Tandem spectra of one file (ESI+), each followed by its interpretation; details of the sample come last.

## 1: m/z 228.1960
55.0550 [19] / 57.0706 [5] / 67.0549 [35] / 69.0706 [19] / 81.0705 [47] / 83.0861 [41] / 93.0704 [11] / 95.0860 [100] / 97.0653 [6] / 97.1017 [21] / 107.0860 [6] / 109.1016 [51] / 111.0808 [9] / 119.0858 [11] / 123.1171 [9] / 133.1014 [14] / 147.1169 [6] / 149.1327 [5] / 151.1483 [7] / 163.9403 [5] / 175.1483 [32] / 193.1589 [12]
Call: The ion is C13H26NO2+. It comes off at 455 s.
Assigned peaks: 193.1589: C13H21O+ (loss of H2O + NH3); 175.1483: C13H19+ (loss of 2 H2O + NH3); 151.1483: C11H19+ (loss of C2H7NO2); 149.1327: C11H17+ (loss of C2H9NO2); 147.1169: C11H15+ (loss of C2H11NO2); 133.1014: C10H13+ (loss of C3H13NO2); 123.1171: C9H15+ (loss of C4H11NO2); 119.0858: C9H11+ (loss of C4H15NO2); 111.0808: C7H11O+ (loss of C6H15NO); 109.1016: C8H13+ (loss of C5H13NO2); 107.0860: C8H11+ (loss of C5H15NO2); 97.1017: C7H13+ (loss of C6H13NO2); 97.0653: C6H9O+ (loss of C7H17NO); 95.0860: C7H11+ (loss of C6H15NO2); 93.0704: C7H9+ (loss of C6H17NO2); 83.0861: C6H11+ (loss of C7H15NO2); 81.0705: C6H9+ (loss of C7H17NO2); 69.0706: C5H9+ (loss of C8H17NO2); 67.0549: C5H7+ (loss of C8H19NO2); 57.0706: C4H9+ (loss of C9H17NO2); 55.0550: C4H7+ (loss of C9H19NO2)

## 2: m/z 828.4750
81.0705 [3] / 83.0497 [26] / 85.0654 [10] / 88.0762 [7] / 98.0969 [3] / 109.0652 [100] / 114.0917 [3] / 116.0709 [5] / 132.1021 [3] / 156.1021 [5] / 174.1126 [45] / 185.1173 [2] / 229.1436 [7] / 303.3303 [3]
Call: Level 2: josamycin | C42H69NO15 | [M+H]+ | C1(OC2OC(C)C(OC3CC(C)(O)C(OC(=O)CC(C)C)C(C)O3)C(N(C)C)C2O)C(CC=O)CC(C)C(O)C=CC=CCC(C)OC(=O)CC(OC(C)=O)C1OC. It comes off at 390 s.
Assigned peaks: 229.1436: C12H21O4+; 185.1173: C10H17O3+; 174.1126: C8H16NO3+; 156.1021: C8H14NO2+; 132.1021: C6H14NO2+; 116.0709: C5H10NO2+; 114.0917: C6H12NO+; 109.0652: C7H9O+; 98.0969: C6H12N+; 88.0762: C4H10NO+; 85.0654: C5H9O+; 83.0497: C5H7O+; 81.0705: C6H9+

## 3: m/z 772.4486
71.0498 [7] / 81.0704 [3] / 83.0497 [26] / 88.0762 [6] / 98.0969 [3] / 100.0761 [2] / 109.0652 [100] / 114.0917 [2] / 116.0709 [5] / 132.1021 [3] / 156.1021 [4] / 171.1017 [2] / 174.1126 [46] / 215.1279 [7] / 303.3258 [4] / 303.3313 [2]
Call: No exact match. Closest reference: Turimycin H-5, COC1C(O)CC(=O)OC(C)CC=CC=CC(O)C(C)CC(CC=O)C1OC1OC(C)C(OC2CC(C)(O)C(OC(=O)CC(C)C)C(C)O2)C(N(C)C)C1O ([M+H]+ 786.4634), shifted by -14.0157 (-CH2). 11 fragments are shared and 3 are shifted. Ion C39H66NO14+, neutral C39H65NO14. Probably one CH2 fewer (demethylated form or lower homolog); the site is not known. It comes off at 388 s.
Assigned peaks: 215.1279: C11H19O4+; 174.1126: C8H16NO3+; 171.1017: C9H15O3+; 156.1021: C8H14NO2+; 132.1021: C6H14NO2+; 116.0709: C5H10NO2+; 114.0917: C6H12NO+; 109.0652: C7H9O+; 100.0761: C5H10NO+; 98.0969: C6H12N+; 88.0762: C4H10NO+; 83.0497: C5H7O+; 81.0704: C6H9+; 71.0498: C4H7O+

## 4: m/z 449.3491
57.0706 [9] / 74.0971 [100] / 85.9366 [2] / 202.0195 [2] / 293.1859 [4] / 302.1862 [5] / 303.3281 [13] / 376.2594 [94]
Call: No confident match or formula. It comes off at 540 s.

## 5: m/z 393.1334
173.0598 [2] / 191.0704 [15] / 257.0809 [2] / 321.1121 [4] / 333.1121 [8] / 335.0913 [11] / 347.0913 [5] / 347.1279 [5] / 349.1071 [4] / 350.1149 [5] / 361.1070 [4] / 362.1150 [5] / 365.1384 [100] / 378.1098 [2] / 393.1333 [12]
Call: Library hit: Tephrosin; C23H22O7; [M+H-H2O]+; c1(OC)cc2c(cc1OC)OCC1Oc3c(ccc4c3C=CC(C)(C)O4)C(=O)C21O. Ambiguous: Sarcolobine (COc1cc2c(cc1OC)C1(O)C(=O)c3ccc4c(c3OC1CO2)C1C(O4)C1(C)C) fits too. It comes off at 543 s.
Assigned peaks: 393.1333: C23H21O6+ (precursor); 365.1384: C22H21O5+ (loss of CO); 361.1070: C22H17O5+ (loss of CH4O); 349.1071: C21H17O5+ (loss of C2H4O); 347.1279: C22H19O4+ (loss of CH2O2); 347.0913: C21H15O5+ (loss of C2H6O); 335.0913: C20H15O5+ (loss of C3H6O); 333.1121: C21H17O4+ (loss of C2H4O2); 321.1121: C20H17O4+ (loss of C3H4O2); 257.0809: C15H13O4+ (loss of C8H8O2); 191.0704: C11H11O3+; 173.0598: C11H9O2+

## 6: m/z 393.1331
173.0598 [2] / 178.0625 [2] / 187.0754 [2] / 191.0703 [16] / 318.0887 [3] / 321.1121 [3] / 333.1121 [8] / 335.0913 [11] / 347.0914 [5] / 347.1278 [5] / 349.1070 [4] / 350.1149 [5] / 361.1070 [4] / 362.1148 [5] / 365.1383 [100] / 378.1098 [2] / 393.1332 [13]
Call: Putatively Tephrosin (C23H22O7, [M+H-H2O]+): COc1cc2c(cc1OC)C1(O)C(=O)c3ccc4c(c3OC1CO2)C=CC(C)(C)O4 Alternative with the same formula: Sarcolobine (COc1cc2c(cc1OC)C1(O)C(=O)c3ccc4c(c3OC1CO2)C1C(O4)C1(C)C). It comes off at 549 s.
Assigned peaks: 393.1332: C23H21O6+ (precursor); 365.1383: C22H21O5+ (loss of CO); 361.1070: C22H17O5+ (loss of CH4O); 349.1070: C21H17O5+ (loss of C2H4O); 347.1278: C22H19O4+ (loss of CH2O2); 347.0914: C21H15O5+ (loss of C2H6O); 335.0913: C20H15O5+ (loss of C3H6O); 333.1121: C21H17O4+ (loss of C2H4O2); 321.1121: C20H17O4+ (loss of C3H4O2); 191.0703: C11H11O3+; 187.0754: C12H11O2+; 173.0598: C11H9O2+

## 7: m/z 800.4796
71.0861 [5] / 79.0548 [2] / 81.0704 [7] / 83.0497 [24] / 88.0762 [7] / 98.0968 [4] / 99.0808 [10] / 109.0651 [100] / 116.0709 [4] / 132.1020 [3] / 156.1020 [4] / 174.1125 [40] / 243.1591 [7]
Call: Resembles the [M+H]+ spectrum of Turimycin H-5 (COC1C(O)CC(=O)OC(C)CC=CC=CC(O)C(C)CC(CC=O)C1OC1OC(C)C(OC2CC(C)(O)C(OC(=O)CC(C)C)C(C)O2)C(N(C)C)C1O, m/z 786.4634); the precursor differs by +CH2. (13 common, 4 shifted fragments) So [M+H]+ of C41H69NO14. Most simply one more CH2 (methylated form or homolog), position undetermined. It comes off at 409 s.
Assigned peaks: 243.1591: C13H23O4+; 174.1125: C8H16NO3+; 156.1020: C8H14NO2+; 132.1020: C6H14NO2+; 116.0709: C5H10NO2+; 109.0651: C7H9O+; 99.0808: C6H11O+; 98.0968: C6H12N+; 88.0762: C4H10NO+; 83.0497: C5H7O+; 81.0704: C6H9+; 79.0548: C6H7+; 71.0861: C5H11+

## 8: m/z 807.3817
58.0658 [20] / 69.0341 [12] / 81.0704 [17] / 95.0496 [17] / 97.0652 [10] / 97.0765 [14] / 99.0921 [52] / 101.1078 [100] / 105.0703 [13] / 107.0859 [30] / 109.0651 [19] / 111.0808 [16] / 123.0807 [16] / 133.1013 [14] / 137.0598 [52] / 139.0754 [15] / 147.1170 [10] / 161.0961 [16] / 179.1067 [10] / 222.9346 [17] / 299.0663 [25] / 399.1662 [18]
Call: The ion is C42H55N4O12+. Likely class: Naphthofurans. It comes off at 429 s.
Assigned peaks: 299.0663: C15H11N2O5+; 179.1067: C11H15O2+; 161.0961: C11H13O+; 147.1170: C11H15+; 139.0754: C8H11O2+; 137.0598: C8H9O2+; 133.1013: C10H13+; 123.0807: C8H11O+; 111.0808: C7H11O+; 109.0651: C7H9O+; 107.0859: C8H11+; 105.0703: C8H9+; 101.1078: C5H13N2+; 99.0921: C5H11N2+; 97.0765: C5H9N2+; 97.0652: C6H9O+; 95.0496: C6H7O+; 81.0704: C6H9+; 69.0341: C4H5O+; 58.0658: C3H8N+

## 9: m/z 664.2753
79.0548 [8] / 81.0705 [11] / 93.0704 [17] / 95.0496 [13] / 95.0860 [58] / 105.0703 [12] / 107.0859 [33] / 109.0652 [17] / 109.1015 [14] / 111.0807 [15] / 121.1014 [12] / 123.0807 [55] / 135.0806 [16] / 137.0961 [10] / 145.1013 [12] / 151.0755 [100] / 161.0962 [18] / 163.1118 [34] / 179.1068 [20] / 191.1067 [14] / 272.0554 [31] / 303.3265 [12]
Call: The ion is C36H42NO11+. It comes off at 606 s.
Assigned peaks: 272.0554: C14H10NO5+; 191.1067: C12H15O2+; 179.1068: C11H15O2+; 163.1118: C11H15O+; 161.0962: C11H13O+; 151.0755: C9H11O2+; 145.1013: C11H13+; 137.0961: C9H13O+; 135.0806: C9H11O+; 123.0807: C8H11O+; 121.1014: C9H13+; 111.0807: C7H11O+; 109.1015: C8H13+; 109.0652: C7H9O+; 107.0859: C8H11+; 105.0703: C8H9+; 95.0860: C7H11+; 95.0496: C6H7O+; 93.0704: C7H9+; 81.0705: C6H9+; 79.0548: C6H7+

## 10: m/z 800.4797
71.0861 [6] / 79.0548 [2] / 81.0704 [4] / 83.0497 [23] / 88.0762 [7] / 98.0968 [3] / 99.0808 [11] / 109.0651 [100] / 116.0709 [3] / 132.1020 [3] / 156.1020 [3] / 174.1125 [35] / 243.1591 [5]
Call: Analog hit: Turimycin H-5 | COC1C(O)CC(=O)OC(C)CC=CC=CC(O)C(C)CC(CC=O)C1OC1OC(C)C(OC2CC(C)(O)C(OC(=O)CC(C)C)C(C)O2)C(N(C)C)C1O | [M+H]+ | delta +14.0157 | +CH2. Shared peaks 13, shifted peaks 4. So [M+H]+ of C41H69NO14. Suggests one more CH2 (methylated form or homolog). It comes off at 422 s.
Assigned peaks: 243.1591: C13H23O4+; 174.1125: C8H16NO3+; 156.1020: C8H14NO2+; 132.1020: C6H14NO2+; 116.0709: C5H10NO2+; 109.0651: C7H9O+; 99.0808: C6H11O+; 98.0968: C6H12N+; 88.0762: C4H10NO+; 83.0497: C5H7O+; 81.0704: C6H9+; 79.0548: C6H7+; 71.0861: C5H11+

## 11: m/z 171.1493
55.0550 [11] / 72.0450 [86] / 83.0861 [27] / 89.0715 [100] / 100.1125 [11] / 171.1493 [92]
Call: Likely formula C9H18N2O ([M+H]+, ion C9H19N2O+). It comes off at 612 s.
Assigned peaks: 171.1493: C9H19N2O+ (precursor); 100.1125: C6H14N+ (loss of C3H5NO); 89.0715: C3H9N2O+ (loss of C6H10); 83.0861: C6H11+ (loss of C3H8N2O); 72.0450: C3H6NO+ (loss of C6H13N); 55.0550: C4H7+ (loss of C5H12N2O)
Candidates for C9H18N2O [M+H]+, with the chance of each: 15% 3-Cyclohexyl-1,1-dimethylurea, CN(C)C(=O)NC1CCCCC1; 85% not listed

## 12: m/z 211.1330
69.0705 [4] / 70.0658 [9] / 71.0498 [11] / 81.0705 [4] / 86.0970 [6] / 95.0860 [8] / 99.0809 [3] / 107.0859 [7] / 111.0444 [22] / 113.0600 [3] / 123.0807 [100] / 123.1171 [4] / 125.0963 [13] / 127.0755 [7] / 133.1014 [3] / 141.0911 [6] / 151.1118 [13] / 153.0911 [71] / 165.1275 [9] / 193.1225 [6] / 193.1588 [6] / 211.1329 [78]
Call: The ion is C12H19O3+. It comes off at 382 s.
Assigned peaks: 211.1329: C12H19O3+ (precursor); 193.1225: C12H17O2+ (loss of H2O); 165.1275: C11H17O+ (loss of CH2O2); 153.0911: C9H13O2+ (loss of C3H6O); 151.1118: C10H15O+ (loss of C2H4O2); 141.0911: C8H13O2+ (loss of C4H6O); 127.0755: C7H11O2+ (loss of C5H8O); 125.0963: C8H13O+ (loss of C4H6O2); 123.0807: C8H11O+ (loss of C4H8O2); 111.0444: C6H7O2+ (loss of C6H12O); 107.0859: C8H11+ (loss of C4H8O3); 95.0860: C7H11+ (loss of C5H8O3); 71.0498: C4H7O+ (loss of C8H12O2)

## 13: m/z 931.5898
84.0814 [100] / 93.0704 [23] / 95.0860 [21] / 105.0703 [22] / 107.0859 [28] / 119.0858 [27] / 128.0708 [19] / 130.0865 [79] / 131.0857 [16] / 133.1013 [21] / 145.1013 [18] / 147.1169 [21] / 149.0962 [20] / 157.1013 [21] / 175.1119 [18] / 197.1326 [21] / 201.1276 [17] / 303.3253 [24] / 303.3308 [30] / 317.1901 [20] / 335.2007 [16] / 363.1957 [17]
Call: Likely formula C51H79NO13 ([M+NH4]+, ion C51H83N2O13+). It comes off at 613 s.
Assigned peaks: 363.1957: C24H27O3+; 335.2007: C23H27O2+; 317.1901: C23H25O+; 201.1276: C14H17O+; 197.1326: C15H17+; 175.1119: C12H15O+; 157.1013: C12H13+; 149.0962: C10H13O+; 147.1169: C11H15+; 145.1013: C11H13+; 133.1013: C10H13+; 131.0857: C10H11+; 130.0865: C6H12NO2+; 128.0708: C6H10NO2+; 119.0858: C9H11+; 107.0859: C8H11+; 105.0703: C8H9+; 95.0860: C7H11+; 93.0704: C7H9+; 84.0814: C5H10N+
Candidates for C51H79NO13 [M+NH4]+, with the chance of each: 19% Rapamycin, COC1CC2CCC(C)C(O)(O2)C(=O)C(=O)N2CCCCC2C(=O)OC(C(C)CC2CCC(O)C(OC)C2)CC(=O)C(C)C=C(C)C(O)C(OC)C(=O)C(C)CC(C)C=CC=CC=C1C; 9% Seco Rapamycin, COC(CC1CCC(C)C(O)(C(=O)C(=O)N2CCCCC2C(=O)O)O1)C(C)=CC=CC=CC(C)CC(C)C(=O)C(OC)C(O)C(C)=CC(C)C(=O)C=CC(C)CC1CCC(O)C(OC)C1; 7% COCC(=O)C(C)CC(C)C=CC=CC=C(C)C(CC1CCC(C)C(O)(C(=O)C(=O)N2CCCCC2C(=O)OC(CC(=O)C(C)=CC(C)C=O)C(C)CC2CCC(O)C(OC)C2)O1)OC; 4% COC(CC1CCC(C)C(O)(C(=O)C(=O)N2CCCCC2C(=O)O)O1)C(C)=CC=CC=CC(C)CC(C)C(=O)C(OC)C(O)C(C)=CC(C)C(=O)C=CC(C)CC1CCC(OC)C(O)C1; 61% not listed

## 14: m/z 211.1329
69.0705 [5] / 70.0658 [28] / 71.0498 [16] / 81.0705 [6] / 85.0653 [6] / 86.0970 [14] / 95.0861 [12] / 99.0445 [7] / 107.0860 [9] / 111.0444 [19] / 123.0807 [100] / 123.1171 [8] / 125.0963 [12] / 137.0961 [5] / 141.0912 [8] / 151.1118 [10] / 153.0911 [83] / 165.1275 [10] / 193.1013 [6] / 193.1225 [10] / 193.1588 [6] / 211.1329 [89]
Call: Formula only (level 4): ion C12H19O3+; adduct uncertain. It comes off at 402 s.
Assigned peaks: 211.1329: C12H19O3+ (precursor); 193.1225: C12H17O2+ (loss of H2O); 165.1275: C11H17O+ (loss of CH2O2); 153.0911: C9H13O2+ (loss of C3H6O); 151.1118: C10H15O+ (loss of C2H4O2); 141.0912: C8H13O2+ (loss of C4H6O); 137.0961: C9H13O+ (loss of C3H6O2); 125.0963: C8H13O+ (loss of C4H6O2); 123.1171: C9H15+ (loss of C3H4O3); 123.0807: C8H11O+ (loss of C4H8O2); 111.0444: C6H7O2+ (loss of C6H12O); 107.0860: C8H11+ (loss of C4H8O3); 99.0445: C5H7O2+ (loss of C7H12O); 95.0861: C7H11+ (loss of C5H8O3); 85.0653: C5H9O+ (loss of C7H10O2); 81.0705: C6H9+ (loss of C6H10O3); 71.0498: C4H7O+ (loss of C8H12O2); 69.0705: C5H9+ (loss of C7H10O3)

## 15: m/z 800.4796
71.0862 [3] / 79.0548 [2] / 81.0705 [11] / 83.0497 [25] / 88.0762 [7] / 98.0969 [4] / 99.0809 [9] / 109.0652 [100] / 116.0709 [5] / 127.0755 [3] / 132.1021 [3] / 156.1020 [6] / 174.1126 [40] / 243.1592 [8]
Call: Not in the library, but it fragments like Turimycin H-5 (COC1C(O)CC(=O)OC(C)CC=CC=CC(O)C(C)CC(CC=O)C1OC1OC(C)C(OC2CC(C)(O)C(OC(=O)CC(C)C)C(C)O2)C(N(C)C)C1O) offset by +14.0157 = +CH2. (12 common, 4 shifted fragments) Formula C41H69NO14, [M+H]+. Probably one more CH2 (methylated form or homolog); the site is not known. It comes off at 403 s.
Assigned peaks: 243.1592: C13H23O4+; 174.1126: C8H16NO3+; 156.1020: C8H14NO2+; 132.1021: C6H14NO2+; 127.0755: C7H11O2+; 116.0709: C5H10NO2+; 109.0652: C7H9O+; 99.0809: C6H11O+; 98.0969: C6H12N+; 88.0762: C4H10NO+; 83.0497: C5H7O+; 81.0705: C6H9+; 79.0548: C6H7+; 71.0862: C5H11+

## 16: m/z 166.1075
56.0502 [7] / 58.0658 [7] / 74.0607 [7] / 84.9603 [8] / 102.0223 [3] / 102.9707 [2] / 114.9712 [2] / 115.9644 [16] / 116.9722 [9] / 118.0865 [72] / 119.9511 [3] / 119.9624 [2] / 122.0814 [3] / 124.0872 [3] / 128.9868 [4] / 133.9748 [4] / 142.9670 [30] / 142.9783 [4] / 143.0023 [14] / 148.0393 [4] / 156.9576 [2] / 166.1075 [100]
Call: The ion is C6H16NO4+. It comes off at 538 s.
Assigned peaks: 166.1075: C6H16NO4+ (precursor); 122.0814: C4H12NO3+ (loss of C2H4O); 118.0865: C5H12NO2+ (loss of CH4O2); 74.0607: C3H8NO+ (loss of C3H8O3); 58.0658: C3H8N+ (loss of C3H8O4); 56.0502: C3H6N+ (loss of C3H10O4)
Candidates for C6H15NO4 [M+H]+, with the chance of each: 48% 2-hydroxy-N,N-bis(2-hydroxyethyl)ethanamine oxide, [O-][N+](CCO)(CCO)CCO; 52% not listed

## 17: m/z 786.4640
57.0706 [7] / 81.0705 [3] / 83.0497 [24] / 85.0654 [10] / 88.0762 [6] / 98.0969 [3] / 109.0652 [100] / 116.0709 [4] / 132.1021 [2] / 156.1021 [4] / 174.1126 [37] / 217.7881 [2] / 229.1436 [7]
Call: [M+H]+, C40H67NO14, COC1C(O)CC(=O)OC(C)CC=CC=CC(O)C(C)CC(CC=O)C1OC1OC(C)C(OC2CC(C)(O)C(OC(=O)CC(C)C)C(C)O2)C(N(C)C)C1O, Turimycin H-5 [level 2]. It comes off at 384 s.
Assigned peaks: 229.1436: C12H21O4+; 174.1126: C8H16NO3+; 156.1021: C8H14NO2+; 132.1021: C6H14NO2+; 116.0709: C5H10NO2+; 109.0652: C7H9O+; 98.0969: C6H12N+; 88.0762: C4H10NO+; 85.0654: C5H9O+; 83.0497: C5H7O+; 81.0705: C6H9+; 57.0706: C4H9+

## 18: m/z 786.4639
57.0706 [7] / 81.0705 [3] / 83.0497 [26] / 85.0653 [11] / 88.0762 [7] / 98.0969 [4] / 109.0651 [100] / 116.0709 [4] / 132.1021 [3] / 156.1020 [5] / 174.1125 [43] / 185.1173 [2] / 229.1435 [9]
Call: Level 2: Turimycin H-5 | C40H67NO14 | [M+H]+ | COC1C(O)CC(=O)OC(C)CC=CC=CC(O)C(C)CC(CC=O)C1OC1OC(C)C(OC2CC(C)(O)C(OC(=O)CC(C)C)C(C)O2)C(N(C)C)C1O. It comes off at 379 s.
Assigned peaks: 229.1435: C12H21O4+; 185.1173: C10H17O3+; 174.1125: C8H16NO3+; 156.1020: C8H14NO2+; 132.1021: C6H14NO2+; 116.0709: C5H10NO2+; 109.0651: C7H9O+; 98.0969: C6H12N+; 88.0762: C4H10NO+; 85.0653: C5H9O+; 83.0497: C5H7O+; 81.0705: C6H9+; 57.0706: C4H9+

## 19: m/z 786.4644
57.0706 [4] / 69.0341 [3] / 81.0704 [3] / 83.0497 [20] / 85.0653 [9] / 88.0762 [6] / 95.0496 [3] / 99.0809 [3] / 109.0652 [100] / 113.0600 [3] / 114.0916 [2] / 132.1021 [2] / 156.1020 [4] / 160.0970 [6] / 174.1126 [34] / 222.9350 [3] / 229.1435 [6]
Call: Level 2: Turimycin H-5 | C40H67NO14 | [M+H]+ | COC1C(O)CC(=O)OC(C)CC=CC=CC(O)C(C)CC(CC=O)C1OC1OC(C)C(OC2CC(C)(O)C(OC(=O)CC(C)C)C(C)O2)C(N(C)C)C1O. It comes off at 391 s.
Assigned peaks: 229.1435: C12H21O4+; 174.1126: C8H16NO3+; 156.1020: C8H14NO2+; 132.1021: C6H14NO2+; 114.0916: C6H12NO+; 109.0652: C7H9O+; 88.0762: C4H10NO+; 85.0653: C5H9O+; 83.0497: C5H7O+; 81.0704: C6H9+; 57.0706: C4H9+

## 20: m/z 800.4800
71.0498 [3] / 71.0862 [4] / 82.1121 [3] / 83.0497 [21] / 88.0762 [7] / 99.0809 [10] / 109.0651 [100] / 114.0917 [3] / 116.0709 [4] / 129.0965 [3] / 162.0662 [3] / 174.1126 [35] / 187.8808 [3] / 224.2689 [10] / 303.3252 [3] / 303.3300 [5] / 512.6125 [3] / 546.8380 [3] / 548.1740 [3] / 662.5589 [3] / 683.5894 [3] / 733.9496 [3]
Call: Likely formula C41H69NO14 ([M+H]+, ion C41H70NO14+). It comes off at 431 s.
Assigned peaks: 174.1126: C8H16NO3+; 109.0651: C7H9O+; 99.0809: C6H11O+; 88.0762: C4H10NO+; 83.0497: C5H7O+; 71.0862: C5H11+
Candidates for C41H69NO14 [M+H]+, with the chance of each: 30% Leucomycin A13, CCCCCC(=O)OC1C(C)OC(OC2C(C)OC(OC3C(CC=O)CC(C)C(O)C=CC=CCC(C)OC(=O)CC(O)C3OC)C(O)C2N(C)C)CC1(C)O; 14% COC1C(O)CC(=O)OC(C)CC=CC=CC(O)C(C)CC(CC=O)C1OC1OC(C)C(OC2CC(C)(O)C(OC(=O)CCC(C)C)C(C)O2)C(N(C)C)C1O; 5% CCC1CC=CC=CC(O)C(C)CC(CC=O)C(OC2OC(C)C(OC3CC(C)(O)C(OC(=O)CC(C)C)C(C)O3)C(N(C)C)C2O)C(OC)C(O)CC(=O)O1; 51% not listed

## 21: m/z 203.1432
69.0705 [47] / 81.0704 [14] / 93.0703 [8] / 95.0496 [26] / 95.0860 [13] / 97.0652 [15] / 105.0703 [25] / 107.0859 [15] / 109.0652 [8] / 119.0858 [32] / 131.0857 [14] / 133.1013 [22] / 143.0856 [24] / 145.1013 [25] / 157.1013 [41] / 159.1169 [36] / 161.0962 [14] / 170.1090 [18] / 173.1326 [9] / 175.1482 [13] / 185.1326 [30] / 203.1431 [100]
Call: The ion is C14H19O+. It comes off at 576 s.
Assigned peaks: 203.1431: C14H19O+ (precursor); 185.1326: C14H17+ (loss of H2O); 175.1482: C13H19+ (loss of CO); 173.1326: C13H17+ (loss of CH2O); 170.1090: C13H14+•; 161.0962: C11H13O+ (loss of C3H6); 159.1169: C12H15+ (loss of C2H4O); 157.1013: C12H13+ (loss of C2H6O); 145.1013: C11H13+ (loss of C3H6O); 143.0856: C11H11+ (loss of C3H8O); 133.1013: C10H13+ (loss of C4H6O); 131.0857: C10H11+ (loss of C4H8O); 119.0858: C9H11+ (loss of C5H8O); 109.0652: C7H9O+ (loss of C7H10); 107.0859: C8H11+ (loss of C6H8O); 105.0703: C8H9+ (loss of C6H10O); 97.0652: C6H9O+ (loss of C8H10); 95.0860: C7H11+ (loss of C7H8O); 95.0496: C6H7O+ (loss of C8H12); 93.0703: C7H9+ (loss of C7H10O); 81.0704: C6H9+ (loss of C8H10O); 69.0705: C5H9+ (loss of C9H10O)

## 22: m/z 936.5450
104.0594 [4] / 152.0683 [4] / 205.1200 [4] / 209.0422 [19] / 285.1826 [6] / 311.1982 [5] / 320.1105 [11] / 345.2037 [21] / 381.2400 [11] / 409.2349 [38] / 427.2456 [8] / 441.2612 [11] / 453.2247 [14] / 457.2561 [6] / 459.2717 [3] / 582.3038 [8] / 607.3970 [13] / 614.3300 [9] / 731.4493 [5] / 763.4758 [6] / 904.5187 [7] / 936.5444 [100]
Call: The ion is C51H79NNaO13+. Likely class: Peptidomimetics. It comes off at 611 s.
Assigned peaks: 936.5444: C51H79NNaO13+ (precursor); 904.5187: C50H75NNaO12+ (loss of CH4O); 763.4758: C44H68NaO9+ (loss of C7H11NO4); 731.4493: C43H64NaO8+; 614.3300: C32H49NNaO9+; 607.3970: C36H56NaO6+; 582.3038: C31H45NNaO8+; 459.2717: C25H40NaO6+; 457.2561: C25H38NaO6+; 453.2247: C25H34NaO6+; 441.2612: C25H38NaO5+; 427.2456: C24H36NaO5+; 409.2349: C24H34NaO4+; 381.2400: C23H34NaO3+; 345.2037: C19H30NaO4+; 320.1105: C14H19NNaO6+; 311.1982: C19H28NaO2+; 285.1826: C17H26NaO2+; 209.0422: C8H10NaO5+; 205.1200: C11H18NaO2+; 152.0683: C6H11NNaO2+

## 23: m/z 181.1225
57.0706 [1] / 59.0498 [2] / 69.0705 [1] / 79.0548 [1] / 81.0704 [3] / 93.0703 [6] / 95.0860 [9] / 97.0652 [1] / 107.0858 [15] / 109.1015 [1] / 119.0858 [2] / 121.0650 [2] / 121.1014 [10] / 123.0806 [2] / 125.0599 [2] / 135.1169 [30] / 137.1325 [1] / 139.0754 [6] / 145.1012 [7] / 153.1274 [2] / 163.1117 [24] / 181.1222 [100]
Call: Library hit: Dihydroactinidiolide; C11H16O2; [M+H]+; C1(C)(C)CCCC2(C)OC(=O)C=C12. It comes off at 423 s.
Assigned peaks: 181.1222: C11H17O2+ (precursor); 163.1117: C11H15O+ (loss of H2O); 153.1274: C10H17O+ (loss of CO); 145.1012: C11H13+ (loss of 2 H2O); 139.0754: C8H11O2+ (loss of C3H6); 137.1325: C10H17+ (loss of CO2); 135.1169: C10H15+ (loss of CH2O2); 125.0599: C7H9O2+ (loss of C4H8); 123.0806: C8H11O+ (loss of C3H6O); 121.1014: C9H13+ (loss of C2H4O2); 121.0650: C8H9O+ (loss of C3H8O); 119.0858: C9H11+ (loss of C2H6O2); 109.1015: C8H13+ (loss of C3H4O2); 107.0858: C8H11+ (loss of C3H6O2); 97.0652: C6H9O+ (loss of C5H8O); 95.0860: C7H11+ (loss of C4H6O2); 93.0703: C7H9+ (loss of C4H8O2); 81.0704: C6H9+ (loss of C5H8O2); 79.0548: C6H7+ (loss of C5H10O2); 69.0705: C5H9+ (loss of C6H8O2); 59.0498: C3H7O+ (loss of C8H10O); 57.0706: C4H9+ (loss of C7H8O2)

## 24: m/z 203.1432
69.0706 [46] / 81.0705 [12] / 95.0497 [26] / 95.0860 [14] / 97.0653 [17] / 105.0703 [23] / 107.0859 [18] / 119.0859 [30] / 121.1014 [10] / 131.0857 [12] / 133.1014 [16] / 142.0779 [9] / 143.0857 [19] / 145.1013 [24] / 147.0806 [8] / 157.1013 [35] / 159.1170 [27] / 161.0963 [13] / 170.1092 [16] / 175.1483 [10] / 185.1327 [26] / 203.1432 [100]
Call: The ion is C14H19O+. It comes off at 582 s.
Assigned peaks: 203.1432: C14H19O+ (precursor); 185.1327: C14H17+ (loss of H2O); 175.1483: C13H19+ (loss of CO); 170.1092: C13H14+•; 161.0963: C11H13O+ (loss of C3H6); 159.1170: C12H15+ (loss of C2H4O); 157.1013: C12H13+ (loss of C2H6O); 147.0806: C10H11O+ (loss of C4H8); 145.1013: C11H13+ (loss of C3H6O); 143.0857: C11H11+ (loss of C3H8O); 142.0779: C11H10+•; 133.1014: C10H13+ (loss of C4H6O); 131.0857: C10H11+ (loss of C4H8O); 121.1014: C9H13+ (loss of C5H6O); 119.0859: C9H11+ (loss of C5H8O); 107.0859: C8H11+ (loss of C6H8O); 105.0703: C8H9+ (loss of C6H10O); 97.0653: C6H9O+ (loss of C8H10); 95.0860: C7H11+ (loss of C7H8O); 95.0497: C6H7O+ (loss of C8H12); 81.0705: C6H9+ (loss of C8H10O); 69.0706: C5H9+ (loss of C9H10O)

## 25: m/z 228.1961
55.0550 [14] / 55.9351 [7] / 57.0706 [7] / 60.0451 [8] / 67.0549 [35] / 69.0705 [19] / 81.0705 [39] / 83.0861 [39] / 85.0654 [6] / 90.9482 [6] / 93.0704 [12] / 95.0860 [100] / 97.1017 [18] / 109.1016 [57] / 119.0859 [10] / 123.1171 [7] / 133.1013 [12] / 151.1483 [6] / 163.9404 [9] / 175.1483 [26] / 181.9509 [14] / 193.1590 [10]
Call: The ion is C13H26NO2+. It comes off at 442 s.
Assigned peaks: 193.1590: C13H21O+ (loss of H2O + NH3); 175.1483: C13H19+ (loss of 2 H2O + NH3); 151.1483: C11H19+ (loss of C2H7NO2); 133.1013: C10H13+ (loss of C3H13NO2); 123.1171: C9H15+ (loss of C4H11NO2); 119.0859: C9H11+ (loss of C4H15NO2); 109.1016: C8H13+ (loss of C5H13NO2); 97.1017: C7H13+ (loss of C6H13NO2); 95.0860: C7H11+ (loss of C6H15NO2); 93.0704: C7H9+ (loss of C6H17NO2); 85.0654: C5H9O+ (loss of C8H17NO); 83.0861: C6H11+ (loss of C7H15NO2); 81.0705: C6H9+ (loss of C7H17NO2); 69.0705: C5H9+ (loss of C8H17NO2); 67.0549: C5H7+ (loss of C8H19NO2); 60.0451: C2H6NO+ (loss of C11H20O); 57.0706: C4H9+ (loss of C9H17NO2); 55.0550: C4H7+ (loss of C9H19NO2)

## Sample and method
Mass spectrometer: Q Exactive HF
Preparation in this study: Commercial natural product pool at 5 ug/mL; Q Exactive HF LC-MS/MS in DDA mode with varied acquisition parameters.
Material: commercial natural products pool
Method: DDA, MS2 resolution 120K
Dose: 5 ug/mL
Dataset: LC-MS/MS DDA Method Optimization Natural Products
